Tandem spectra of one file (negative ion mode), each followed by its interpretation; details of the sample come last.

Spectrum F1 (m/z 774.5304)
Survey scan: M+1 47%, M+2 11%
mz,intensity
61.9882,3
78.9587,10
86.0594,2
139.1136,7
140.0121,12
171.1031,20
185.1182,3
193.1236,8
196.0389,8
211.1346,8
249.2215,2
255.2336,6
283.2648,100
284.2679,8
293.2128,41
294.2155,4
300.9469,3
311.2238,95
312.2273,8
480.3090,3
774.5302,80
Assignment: Composition C41H77NO10P-; not identified further. Estimated probability 1.00. Observed at 7.5 min. CE 28.
Peak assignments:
  774.5302 precursor
  311.2238 C18H31O4-
  293.2128 C18H29O3-
  283.2648 C18H35O2-
  255.2336 C16H31O2-
  211.1346 C12H19O3-
  196.0389 C5H11NO5P-
  193.1236 C12H17O2-
  171.1031 C9H15O3-
  140.0121 C2H7NO4P-
  139.1136 C9H15O-
  78.9587 O3P-

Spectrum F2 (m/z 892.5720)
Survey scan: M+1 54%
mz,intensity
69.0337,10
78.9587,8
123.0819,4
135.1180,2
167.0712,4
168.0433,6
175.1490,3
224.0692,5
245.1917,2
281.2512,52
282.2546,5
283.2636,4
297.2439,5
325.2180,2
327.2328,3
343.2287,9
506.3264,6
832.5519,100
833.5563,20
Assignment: [M+HCOO]- of PC 40:7;O, C48H82NO9P. Estimated probability 0.96. Observed at 7.5 min. CE 28.
Peak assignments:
  832.5519 C47H79NO9P-
  343.2287 C22H31O3-
  297.2439 C18H33O3-
  224.0692 C7H15NO5P-
  168.0433 C4H11NO4P-
  167.0712 C9H11O3-
  123.0819 C8H11O-
  78.9587 O3P-

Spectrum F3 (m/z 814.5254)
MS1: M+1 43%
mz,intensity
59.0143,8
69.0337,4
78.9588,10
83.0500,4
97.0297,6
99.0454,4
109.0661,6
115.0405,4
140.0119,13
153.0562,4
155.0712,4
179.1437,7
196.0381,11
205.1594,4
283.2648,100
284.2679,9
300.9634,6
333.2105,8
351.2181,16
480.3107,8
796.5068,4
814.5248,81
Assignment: Ion C43H77NO11P-, likely [M-H]- of C43H78NO11P; structure open. Estimated probability 0.91. Observed at 7.5 min. CE 28.
Peak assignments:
  814.5248 precursor
  480.3107 C23H47NO7P-
  351.2181 C20H31O5-
  283.2648 C18H35O2-
  205.1594 C14H21O-
  196.0381 C5H11NO5P-
  179.1437 C12H19O-
  153.0562 C8H9O3-
  140.0119 C2H7NO4P-
  109.0661 C7H9O-
  99.0454 C5H7O2-
  97.0297 C5H5O2-
  83.0500 C5H7O-
  78.9588 O3P-
  59.0143 C2H3O2-

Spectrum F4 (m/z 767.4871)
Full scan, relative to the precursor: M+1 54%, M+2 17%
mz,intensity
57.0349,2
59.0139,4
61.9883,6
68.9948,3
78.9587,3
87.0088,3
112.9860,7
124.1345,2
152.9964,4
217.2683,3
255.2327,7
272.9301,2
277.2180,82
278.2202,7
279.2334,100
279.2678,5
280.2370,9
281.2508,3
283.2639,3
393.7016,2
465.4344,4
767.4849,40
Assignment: PG 18:2_18:3, C42H73O10P, [M-H]-; phosphatidylglycerol (or its isomer BMP) by its class-specific fragments. Observed at 7.5 min. CE 28.
Peak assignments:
  767.4849 precursor
  279.2334 C18H31O2-
  277.2180 C18H29O2-
  255.2327 C16H31O2-
  59.0139 C2H3O2-

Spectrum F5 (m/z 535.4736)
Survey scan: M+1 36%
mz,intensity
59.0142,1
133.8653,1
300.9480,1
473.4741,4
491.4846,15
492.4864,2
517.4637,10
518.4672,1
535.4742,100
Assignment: Composition C34H63O4-; not identified further. Estimated probability 1.00. Observed at 7.5 min. CE 28.
Peak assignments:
  535.4742 precursor
  517.4637 C34H61O3-
  491.4846 C33H63O2-
  473.4741 C33H61O-

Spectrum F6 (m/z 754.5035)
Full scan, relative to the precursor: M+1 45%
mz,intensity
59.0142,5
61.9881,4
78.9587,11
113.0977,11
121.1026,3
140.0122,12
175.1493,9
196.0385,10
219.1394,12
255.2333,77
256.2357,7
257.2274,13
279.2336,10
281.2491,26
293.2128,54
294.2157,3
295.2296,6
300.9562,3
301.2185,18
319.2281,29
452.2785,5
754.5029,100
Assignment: Ion C41H73NO9P-, likely [M-H]- of C41H74NO9P; structure open. Estimated probability 0.99. Observed at 7.5 min. CE 28.
Peak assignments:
  754.5029 precursor
  452.2785 C21H43NO7P-
  319.2281 C20H31O3-
  301.2185 C20H29O2-
  293.2128 C18H29O3-
  281.2491 C18H33O2-
  279.2336 C18H31O2-
  257.2274 C19H29-
  255.2333 C16H31O2-
  219.1394 C14H19O2-
  196.0385 C5H11NO5P-
  175.1493 C13H19-
  140.0122 C2H7NO4P-
  121.1026 C9H13-
  113.0977 C7H13O-
  78.9587 O3P-
  59.0142 C2H3O2-

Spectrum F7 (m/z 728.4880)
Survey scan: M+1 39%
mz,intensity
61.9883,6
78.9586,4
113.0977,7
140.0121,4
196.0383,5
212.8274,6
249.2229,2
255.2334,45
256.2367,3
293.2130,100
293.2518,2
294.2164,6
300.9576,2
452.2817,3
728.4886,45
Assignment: [M-H]- of PE 34:3;O, C39H72NO9P. Estimated probability 0.94. Observed at 7.5 min. CE 28.
Peak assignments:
  728.4886 precursor
  293.2130 C18H29O3-
  255.2334 C16H31O2-
  196.0383 C5H11NO5P-
  113.0977 C7H13O-

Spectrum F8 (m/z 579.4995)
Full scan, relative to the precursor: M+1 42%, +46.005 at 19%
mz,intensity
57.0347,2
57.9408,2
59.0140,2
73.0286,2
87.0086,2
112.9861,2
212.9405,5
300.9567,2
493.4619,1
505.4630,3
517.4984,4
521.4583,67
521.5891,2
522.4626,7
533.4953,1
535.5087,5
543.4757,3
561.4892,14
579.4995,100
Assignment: Ion C36H67O5-, likely [M-H]- of C36H68O5; structure open. Estimated probability 0.86. Observed at 7.5 min. CE 28.
Peak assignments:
  579.4995 precursor
  561.4892 C36H65O4-
  535.5087 C35H67O3-
  521.4583 C33H61O4-
  517.4984 C35H65O2-
  505.4630 C33H61O3-

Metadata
Organism: Mus musculus
Instrument: Thermo Q Exactive HF hybrid Orbitrap
Run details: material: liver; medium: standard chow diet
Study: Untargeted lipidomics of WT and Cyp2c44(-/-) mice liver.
